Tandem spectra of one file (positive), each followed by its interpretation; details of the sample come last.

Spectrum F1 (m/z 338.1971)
191.1073, 100 [C12H15O2+] | 119.0866, 50 [C9H11+] | 163.1125, 36 [C11H15O+] | 145.1018, 31 [C11H13+] | 320.1866, 28 [C18H26NO4+] | 173.0968, 20 [C12H13O+] | 135.1181, 12 [C10H15+] | 147.1181, 9 [C11H15+] | 145.0662, 9 | 192.1108, 8 | 248.1646, 7 | 117.0704, 6 [C9H9+] | 131.0861, 6 | 121.1020, 5 [C9H13+] | 107.0866, 5 [C8H11+] | 120.0892, 4
Call: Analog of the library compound (CCC1CC2C(=O)CCC2C(C(=O)N=C(C(=O)O)C(C)CC)C1); mass difference +15.9949, +O. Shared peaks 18, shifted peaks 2. That gives C18H27NO5 ([M+H]+). The scaffold is a hypothesis. It comes off at 4.0 min.

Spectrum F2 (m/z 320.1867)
191.1076, 100 [C12H15O2+] | 119.0864, 76 [C9H11+] | 145.1018, 44 [C11H13+] | 163.1126, 40 [C11H15O+] | 320.1862, 24 [C18H26NO4+ precursor] | 173.0970, 19 [C12H13O+] | 117.0713, 15 [C9H9+] | 135.1173, 15 [C10H15+] | 145.0648, 12 [C10H9O+] | 248.1629, 11 | 131.0862, 8 [C10H11+] | 147.0806, 8 [C10H11O+] | 120.0893, 7 | 192.1101, 7 | 257.0437, 7 | 107.0861, 7 [C8H11+] | 105.0704, 6 [C8H9+] | 149.0964, 6 [C10H13O+] | 130.0779, 6 | 275.0562, 5 | 229.0504, 5 | 113.0621, 5 | 302.1755, 5 [C18H24NO3+] | 164.1160, 4 | 231.0623, 4 | 91.0559, 4 | 174.0989, 4
Call: Ion formula C18H26NO4+; adduct and structure open. Possibly an in-source product of F1. It comes off at 4.0 min.

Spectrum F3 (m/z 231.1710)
214.1445, 100 [C11H20NO3+] | 168.1391, 53 [C10H18NO+] | 88.0406, 43 [C3H6NO2+] | 105.0671, 26 [C3H9N2O2+] | 140.1443, 17 [C9H18N+] | 184.1340, 12 [C10H18NO2+] | 167.1532, 9 | 127.1121, 9 [C8H15O+] | 144.1394, 8 [C8H18NO+] | 185.1654, 7 [C10H21N2O+] | 109.1017, 7 [C8H13+] | 215.1469, 7 | 126.1291, 6 [C8H16N+] | 213.1606, 5 [C11H21N2O2+] | 169.1395, 4 | 173.0988, 4
Call: Ion formula C11H23N2O3+; adduct and structure open. It comes off at 4.0 min.

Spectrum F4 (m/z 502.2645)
484.2542, 100 [C24H38NO9+] | 191.1069, 85 [C12H15O2+] | 353.1608, 64 [C18H25O7+] | 173.0968, 55 [C12H13O+] | 145.0647, 37 [C10H9O+] | 485.2564, 31 | 133.1018, 28 [C10H13+] | 322.2021, 25 [C18H28NO4+] | 197.1180, 22 [C11H17O3+] | 145.1014, 20 [C11H13+] | 191.1430, 18 [C13H19O+] | 354.1643, 18 | 137.0972, 13 [C9H13O+] | 163.1122, 11 [C11H15O+] | 438.2494, 11 [C23H36NO7+] | 149.1338, 9 [C11H17+] | 209.1558, 8 [C13H21O2+] | 127.0404, 8 [C6H7O3+] | 192.1116, 8 | 119.0861, 8 [C9H11+] | 132.1033, 7 [C6H14NO2+] | 135.0804, 6 [C9H11O+] | 344.2228, 6 [C21H30NO3+] | 486.2579, 6 | 147.1190, 6 | 174.0985, 5 | 109.0651, 5 [C7H9O+] | 276.1984, 5 [C17H26NO2+]
Call: Best ion formula, uncertain: C24H40NO10+. It comes off at 4.0 min.

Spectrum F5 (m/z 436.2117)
162.0228, 100 [C5H8NO3S+] | 130.0512, 57 [C5H8NO3+] | 161.1003, 46 [C8H17OS+] | 272.1323, 40 [C13H22NO3S+] | 143.0893, 34 [C8H15S+] | 186.1319, 32 [C10H20NS+] | 159.0847, 27 [C8H15OS+] | 144.0123, 27 [C5H6NO2S+] | 361.1800, 27 [C16H29N2O5S+] | 290.1424, 27 [C13H24NO4S+] | 187.1165, 26 [C10H19OS+] | 116.0171, 25 [C4H6NOS+] | 169.1052, 17 [C10H17S+] | 177.0338, 17 | 145.0615, 17 [C5H9N2O3+] | 129.0666, 14 [C5H9N2O2+] | 84.0462, 11 | 112.0408, 10 [C5H6NO2+] | 87.0279, 8 | 289.1602, 7 [C13H25N2O3S+] | 307.1688, 6 [C13H27N2O4S+] | 163.0251, 6 | 343.1703, 6 [C16H27N2O4S+] | 362.1835, 6 | 204.1429, 6 [C10H22NOS+] | 162.1026, 5 | 188.1202, 5 | 273.1359, 5
Call: C18H34N3O7S+; most likely C18H33N3O7S as [M+H]+. No structure assigned. Likely class: Carboxylic acids and derivatives. It comes off at 4.0 min.

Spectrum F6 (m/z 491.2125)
195.1389, 100 [C12H19O2+] | 223.1335, 84 [C13H19O3+] | 177.1288, 79 [C12H17O+] | 207.1388, 67 [C13H19O2+] | 147.1170, 51 [C11H15+] | 127.0400, 48 [C6H7O3+] | 137.0972, 43 [C9H13O+] | 181.0865, 41 [C10H13O3+] | 225.1497, 32 [C13H21O3+] | 135.1178, 28 [C10H15+] | 205.1226, 22 [C13H17O2+] | 189.1282, 21 [C13H17O+] | 161.1329, 20 [C12H17+] | 109.0302, 19 | 85.0300, 18 | 135.0820, 17 [C9H11O+] | 231.0510, 14 [C9H11O7+] | 119.0863, 14 [C9H11+] | 151.0775, 14 | 153.0902, 14 | 159.1175, 13 [C12H15+] | 139.0765, 13 [C8H11O2+] | 145.0503, 13 [C6H9O4+] | 224.1373, 13 | 105.0196, 12 [C3H5O4+] | 163.1108, 12 | 153.0535, 11 | 196.1418, 11
Call: Ion formula C22H35O12+; adduct and structure open. It comes off at 4.0 min.

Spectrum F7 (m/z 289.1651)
147.1171, 100 [C11H15+] | 175.1125, 63 [C12H15O+] | 193.1230, 52 [C12H17O2+] | 121.0656, 43 [C8H9O+] | 165.1286, 40 [C11H17O+] | 105.0711, 34 [C8H9+] | 217.1226, 34 [C14H17O2+] | 169.1225, 32 [C10H17O2+] | 133.1019, 31 [C10H13+] | 199.1125, 30 [C14H15O+] | 93.0715, 26 | 107.0871, 26 | 135.0814, 25 [C9H11O+] | 111.0820, 25 | 119.0870, 23 [C9H11+] | 157.1012, 22 [C12H13+] | 139.0764, 22 [C8H11O2+] | 171.1186, 21 [C13H15+] | 123.1182, 19 [C9H15+] | 189.1276, 19 [C13H17O+] | 151.1125, 19 [C10H15O+] | 287.0563, 17 | 97.0667, 17 | 109.0653, 17 [C7H9O+] | 125.0591, 16 | 161.1333, 15 [C12H17+] | 95.0873, 15 | 81.0715, 12
Call: C14H25O6+; most likely C14H24O6 as [M+H]+. No structure assigned. It comes off at 4.0 min.
Ranked candidates for C14H24O6 [M+H]+: 3,10-dihydroxy-4,9-dimethyldodec-6-enedioic acid, CC(CC=CCC(C)C(O)CC(=O)O)C(O)CC(=O)O: 48%; not listed: 52%

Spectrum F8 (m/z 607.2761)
287.1391, 100 [C16H19N2O3+] | 148.0767, 53 [C9H10NO+] | 140.0715, 53 [C7H10NO2+] | 448.1880, 43 [C25H26N3O5+] | 303.1343, 34 [C16H19N2O4+] | 449.1927, 30 [C22H29N2O8+] | 589.2672, 21 [C32H37N4O7+] | 406.1769, 16 [C23H24N3O4+] | 288.1425, 14 | 450.2001, 13 [C22H30N2O8+•] | 590.2672, 9 | 407.1828, 7 | 467.2047, 7 | 175.1486, 7 [C13H19+] | 304.1366, 7 | 466.1956, 6 | 311.1398, 6 [C18H19N2O3+] | 408.1888, 6 | 141.0737, 6 | 149.0787, 6 | 430.1732, 5 | 607.2771, 5 [C32H39N4O8+ precursor] | 285.1236, 5 [C16H17N2O3+] | 193.1237, 5 [C12H17O2+] | 122.0605, 5 [C7H8NO+] | 451.2054, 5 | 301.1180, 5 [C16H17N2O4+] | 147.1170, 4 [C11H15+]
Call: C32H39N4O8+; most likely C32H38N4O8 as [M+H]+. No structure assigned. It comes off at 4.1 min.

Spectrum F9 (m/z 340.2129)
191.1076, 100 [C12H15O2+] | 119.0864, 67 [C9H11+] | 145.1014, 43 [C11H13+] | 163.1122, 39 [C11H15O+] | 320.1862, 39 | 173.0968, 25 [C12H13O+] | 135.1174, 16 [C10H15+] | 192.1106, 11 | 145.0660, 10 | 147.1177, 10 [C11H15+] | 117.0708, 9 [C9H9+] | 248.1641, 9 | 120.0891, 7 | 121.1027, 7 [C9H13+] | 107.0865, 6 [C8H11+] | 321.1878, 6 | 147.0810, 6 | 131.0859, 5 | 91.0557, 5 | 146.1037, 5 | 149.0976, 5 | 164.1171, 5 | 105.0723, 5
Call: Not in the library, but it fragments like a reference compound (CCC1CC2C(=O)CCC2C(C(=O)N=C(C(=O)O)C(C)CC)C1) offset by +18.0106 = +H2O. 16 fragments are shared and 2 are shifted. That gives C18H30NO5+. The scaffold is a hypothesis. It comes off at 4.1 min.

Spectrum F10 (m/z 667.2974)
452.2197, 100 [C25H30N3O5+] | 339.1339, 90 [C19H19N2O4+] | 337.1196, 82 [C19H17N2O4+] | 635.2715, 55 [C33H39N4O9+] | 478.1971, 55 | 360.1789, 47 [C15H26N3O7+] | 338.1244, 44 [C16H20NO7+] | 311.1390, 39 [C18H19N2O3+] | 453.2219, 35 | 371.1611, 21 [C20H23N2O5+] | 636.2748, 21 | 494.1903, 18 [C23H30N2O10+•] | 479.2024, 17 | 313.1178, 17 | 510.2223, 16 [C24H34N2O10+•] | 369.1448, 16 [C20H21N2O5+] | 476.1816, 16 | 340.1371, 15 | 495.1987, 15 [C23H31N2O10+] | 617.2592, 15 | 166.0874, 15 [C9H12NO2+] | 297.1259, 13 [C17H17N2O3+] | 303.1343, 13 [C16H19N2O4+] | 312.1465, 13 [C15H22NO6+] | 458.1712, 12 [C26H24N3O5+] | 140.0718, 12 [C7H10NO2+] | 361.1820, 12 | 599.2509, 12 [C33H35N4O7+]
Call: C34H43N4O10+; most likely C34H42N4O10 as [M+H]+. No structure assigned. Likely class: Tetrapyrroles and derivatives. It comes off at 4.1 min.
Ranked candidates for C34H42N4O10 [M+H]+: COC(=O)C1C(=O)c2c([nH]c(CC3NC(=O)C(C)=C3CCO)c2C)C1c1[nH]c(CC2NC(=O)C(C(O)CO)=C2C)c(C)c1CCC(=O)O (in silico): 16%; not listed: 84%

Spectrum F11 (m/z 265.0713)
205.0500, 100 [C11H9O4+] | 265.0706, 28 [C13H13O6+ precursor] | 153.0177, 15 | 192.0444, 14 | 206.0519, 9 | 219.0670, 7 [C12H11O4+] | 191.0694, 6 | 163.0369, 5 | 173.0617, 5
Call: Ion formula C13H13O6+; adduct and structure open. It comes off at 4.2 min.

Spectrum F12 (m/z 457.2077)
133.1020, 100 [C10H13+] | 137.0970, 99 [C9H13O+] | 191.1439, 57 [C13H19O+] | 149.1338, 29 [C11H17+] | 135.0822, 19 | 134.1053, 19 | 177.0540, 13 | 358.0367, 12 | 173.1331, 12 [C13H17+] | 138.0998, 9 | 215.1383, 8 | 107.0869, 8 [C8H11+] | 121.1036, 8 | 163.1492, 6 [C12H19+] | 109.1009, 6 [C8H13+] | 209.1535, 6 [C13H21O2+] | 192.1440, 6 | 109.0676, 5 | 229.1533, 5 | 145.0476, 5 | 136.0812, 5 | 199.1797, 4 | 127.0378, 4 | 313.1210, 4 | 135.1191, 4 | 149.0936, 4 | 86.0993, 4
Call: C22H33O10+; most likely C22H32O10 as [M+H]+. No structure assigned. It comes off at 4.2 min.
Ranked candidates for C22H32O10 [M+H]+: CC1=CC(=O)CC(C)(C)C1C=CC(C)OC1OC(COC(=O)CC(=O)O)C(O)C(O)C1O (in silico): 19%; not listed: 81%

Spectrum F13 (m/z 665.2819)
615.2450, 100 [C33H35N4O8+] | 474.1663, 98 [C26H24N3O6+] | 475.1726, 95 [C23H27N2O9+] | 616.2483, 47 | 313.1189, 40 [C17H17N2O4+] | 476.1789, 40 | 303.1346, 34 [C16H19N2O4+] | 204.0665, 25 [C11H10NO3+] | 140.0712, 20 [C7H10NO2+] | 416.1609, 20 [C24H22N3O4+] | 285.1239, 20 [C16H17N2O3+] | 506.1934, 15 [C27H28N3O7+] | 345.1453, 15 [C18H21N2O5+] | 434.1700, 14 [C21H26N2O8+•] | 433.1640, 13 | 507.1989, 13 [C24H31N2O10+] | 174.0558, 12 [C10H8NO2+] | 647.2717, 11 [C34H39N4O9+] | 447.1780, 11 [C22H27N2O8+] | 406.1766, 9 [C23H24N3O4+] | 314.1228, 9 | 415.1531, 9 [C21H23N2O7+] | 477.1829, 8 | 206.0818, 8 [C11H12NO3+] | 617.2509, 8 | 446.1715, 8 [C25H24N3O5+] | 456.1562, 8 [C26H22N3O5+] | 597.2344, 7
Call: C34H41N4O10+; most likely C34H40N4O10 as [M+H]+. No structure assigned. It comes off at 4.2 min.

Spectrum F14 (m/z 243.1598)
147.1174, 100 [C11H15+] | 105.0710, 82 [C8H9+] | 119.0869, 63 [C9H11+] | 91.0555, 36 [C7H7+] | 109.0659, 27 [C7H9O+] | 133.1020, 26 [C10H13+] | 93.0707, 21 [C7H9+] | 107.0866, 21 [C8H11+] | 207.1395, 20 [C13H19O2+] | 161.1326, 20 [C12H17+] | 81.0716, 19 | 147.0807, 17 [C10H11O+] | 145.1007, 16 | 137.0625, 16 | 123.0806, 14 [C8H11O+] | 151.1132, 13 [C10H15O+] | 189.1291, 13 [C13H17O+] | 133.0659, 12 [C9H9O+] | 117.0710, 11 [C9H9+] | 95.0871, 11 | 165.1273, 10 [C11H17O+] | 79.0552, 10 [C6H7+] | 95.0500, 9 [C6H7O+] | 151.0759, 9 | 148.1198, 8 | 135.0801, 8 | 163.1118, 7 [C11H15O+] | 129.0711, 7 [C10H9+]
Call: C13H23O4+; most likely C13H22O4 as [M+H]+. No structure assigned. It comes off at 4.3 min.

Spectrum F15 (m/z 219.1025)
174.0677, 100 [C11H10O2+•] | 129.0705, 56 [C10H9+] | 158.0726, 52 [C11H10O+•] | 141.0701, 46 | 128.0628, 35 [C10H8+•] | 145.0657, 34 [C10H9O+] | 189.0924, 34 [C12H13O2+] | 115.0551, 30 [C9H7+] | 157.0661, 29 [C11H9O+] | 131.0860, 27 [C10H11+] | 186.0676, 25 [C12H10O2+•] | 173.0593, 21 | 201.0919, 21 | 131.0506, 20 [C9H7O+] | 175.0728, 20 | 146.0723, 19 | 144.0573, 18 [C10H8O+•] | 169.0663, 16 | 159.0440, 15 [C10H7O2+] | 159.0804, 13 [C11H11O+] | 117.0721, 12 | 188.0844, 12 [C12H12O2+•] | 160.0523, 12 [C10H8O2+•] | 130.0774, 10 [C10H10+•] | 170.0704, 8 | 116.0599, 8 | 142.0731, 7 | 91.0544, 6 [C7H7+]
Call: Level 3: related to the [M+H-H2O]+ ion of 5-(3,4-dimethoxyphenyl)penta-2,4-dienoic acid, COc1ccc(C=CC=CC(=O)O)cc1OC, with +H2 (+2.0157 Da). 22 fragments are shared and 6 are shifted. That gives C13H15O3+. The scaffold is a hypothesis. It comes off at 4.3 min.

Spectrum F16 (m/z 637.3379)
260.1071, 100 | 149.0751, 29 [C5H13N2OS+] | 373.1906, 23 | 104.0537, 20 [C4H10NS+] | 261.1097, 14 | 243.0810, 14 | 265.1559, 11 [C14H21N2O3+] | 436.2219, 10 | 233.1645, 10 | 261.1589, 9 | 232.1119, 8 | 311.1399, 7 | 120.0819, 7 [C8H10N+] | 374.1920, 5 | 214.1552, 4 [C10H20N3O2+] | 437.2255, 4 | 262.1057, 4
Call: C30H49N6O7S+; most likely C30H48N6O7S as [M+H]+. No structure assigned. Likely class: Carboxylic acids and derivatives. It comes off at 4.3 min.
Ranked candidates for C30H48N6O7S [M+H]+: CSCCC(N)C(=O)NC(CCC(N)=O)C(=O)NC(CC(C)C)C(=O)NC(Cc1ccccc1)C(=O)NC(C(=O)O)C(C)C (in silico): 9%; CCC(C)C(NC(=O)C(CCC(N)=O)NC(=O)C(N)CCSC)C(=O)NC(Cc1ccccc1)C(=O)NC(C(=O)O)C(C)C (in silico): 8%; not listed: 83%

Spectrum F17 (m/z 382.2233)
147.1176, 100 [C11H15+] | 193.1229, 21 [C12H17O2+] | 121.1018, 21 [C9H13+] | 165.1280, 19 [C11H17O+] | 119.0863, 12 [C9H11+] | 148.1212, 11 | 175.1126, 9 [C12H15O+] | 105.0708, 9 [C8H9+]
Call: Ion formula C20H32NO6+; adduct and structure open. It comes off at 4.4 min.

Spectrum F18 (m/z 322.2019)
147.1174, 100 [C11H15+] | 121.1020, 31 [C9H13+] | 119.0860, 27 [C9H11+] | 105.0706, 25 [C8H9+] | 165.1274, 13 [C11H17O+] | 107.0860, 12 [C8H11+] | 91.0546, 10 [C7H7+] | 193.1227, 10 [C12H17O2+] | 148.1198, 9 | 175.1122, 7 [C12H15O+] | 79.0566, 7 | 122.1058, 4
Call: Ion formula C18H28NO4+; adduct and structure open. It comes off at 4.4 min.

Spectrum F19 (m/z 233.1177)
173.0962, 100 [C12H13O+] | 145.1016, 72 [C11H13+] | 163.1122, 71 [C11H15O+] | 130.0782, 45 [C10H10+•] | 117.0701, 34 [C9H9+] | 105.0706, 33 [C8H9+] | 91.0558, 32 | 159.1186, 22 | 158.0741, 21 [C11H10O+•] | 129.0716, 18 | 131.0860, 17 [C10H11+] | 187.1104, 17 | 145.0655, 15 [C10H9O+] | 148.0888, 15 [C10H12O+•] | 107.0490, 14 [C7H7O+] | 143.0854, 13 [C11H11+] | 103.0565, 13 | 121.0659, 13 [C8H9O+] | 115.0562, 12 | 147.1150, 12 | 141.0686, 11 | 133.0655, 10 [C9H9O+] | 119.0858, 10 [C9H11+] | 144.0979, 9 | 174.1013, 9 | 159.0790, 9 | 164.1180, 9 | 146.1049, 8
Call: C14H17O3+; most likely C14H16O3 as [M+H]+. No structure assigned. It comes off at 4.5 min.

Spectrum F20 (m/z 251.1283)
163.1126, 100 [C11H15O+] | 145.1013, 28 [C11H13+] | 121.0657, 14 [C8H9O+] | 105.0718, 13 | 148.0886, 13 [C10H12O+•] | 107.0505, 9 [C7H7O+] | 164.1171, 9 | 79.0561, 9 | 173.0979, 8 [C12H13O+] | 117.0704, 8 [C9H9+] | 107.0862, 7 [C8H11+] | 131.0856, 7 [C10H11+] | 147.0818, 6 [C10H11O+] | 119.0864, 6 [C9H11+] | 93.0714, 5 | 135.0794, 5 | 95.0523, 4 | 187.1097, 4 | 130.0794, 4
Call: C14H19O4+; most likely C14H18O4 as [M+H]+. No structure assigned. It comes off at 4.5 min.

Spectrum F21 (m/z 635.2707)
303.1349, 100 [C16H19N2O4+] | 271.1449, 98 [C16H19N2O2+] | 448.1873, 76 [C25H26N3O5+] | 148.0766, 64 [C9H10NO+] | 449.1935, 57 [C22H29N2O8+] | 124.0766, 45 [C7H10NO+] | 474.1666, 32 [C26H24N3O6+] | 573.2696, 31 | 475.1732, 30 [C23H27N2O9+] | 599.2509, 29 [C33H35N4O7+] | 285.1241, 24 [C16H17N2O3+] | 272.1478, 23 | 304.1375, 20 | 406.1766, 17 [C23H24N3O4+] | 450.1982, 17 | 543.2767, 16 [C32H37N3O5+•] | 297.1243, 15 [C17H17N2O3+] | 476.1781, 14 | 430.1774, 13 [C25H24N3O4+] | 600.2530, 13 | 574.2758, 12 | 407.1797, 9 | 243.1133, 9 [C14H15N2O2+] | 434.1719, 8 [C24H24N3O5+] | 301.1187, 8 [C16H17N2O4+] | 416.1588, 7 | 146.0617, 7 [C9H8NO+] | 431.1831, 7 [C22H27N2O7+]
Call: C33H39N4O9+; most likely C33H38N4O9 as [M+H]+. No structure assigned. It comes off at 4.5 min.

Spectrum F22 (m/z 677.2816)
474.1661, 100 [C26H24N3O6+] | 627.2446, 100 [C34H35N4O8+] | 628.2474, 45 | 325.1184, 42 [C18H17N2O4+] | 204.0660, 36 [C11H10NO3+] | 475.1697, 32 | 303.1345, 30 [C16H19N2O4+] | 462.1660, 25 | 585.2343, 20 | 285.1240, 19 [C16H17N2O3+] | 166.0868, 17 [C9H12NO2+] | 506.1922, 14 | 609.2341, 11 | 326.1227, 11 | 432.1578, 10 [C24H22N3O5+] | 586.2375, 10 | 456.1571, 10 [C26H22N3O5+] | 415.1528, 9 [C21H23N2O7+] | 357.1447, 9 [C19H21N2O5+] | 629.2504, 9 | 659.2701, 8 [C35H39N4O9+] | 476.1741, 7 | 327.1327, 7 | 190.0508, 7 [C10H8NO3+] | 287.1034, 7 [C15H15N2O4+] | 304.1376, 7 | 599.2474, 7 | 463.1697, 6
Call: C35H41N4O10+; most likely C35H40N4O10 as [M+H]+. No structure assigned. It comes off at 4.5 min.
Ranked candidates for C35H40N4O10 [M+H]+: Ep-PxB-3, COC(=O)C1C(=O)c2c([nH]c(Cc3[nH]c(C=O)c(C)c3CCO)c2C)C1c1[nH]c(C=C2NC(=O)C(C(O)CO)=C2C)c(C)c1CCC(=O)O (in silico): 11%; not listed: 89%

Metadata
Source given for the study: food metagenome
Acquired on: maXis
Sample metadata: setting: solid material, frozen; material: Mung_beans_NS_as_to_fat_added_in_cooking; extract: ethanol-water (19:1); method: C18 reverse phase UHPLC, ESI positive, Bruker maXis impact HD; food category: food_source_plant
Title: GFOP - Food - Beverage - Data set 1
Tags: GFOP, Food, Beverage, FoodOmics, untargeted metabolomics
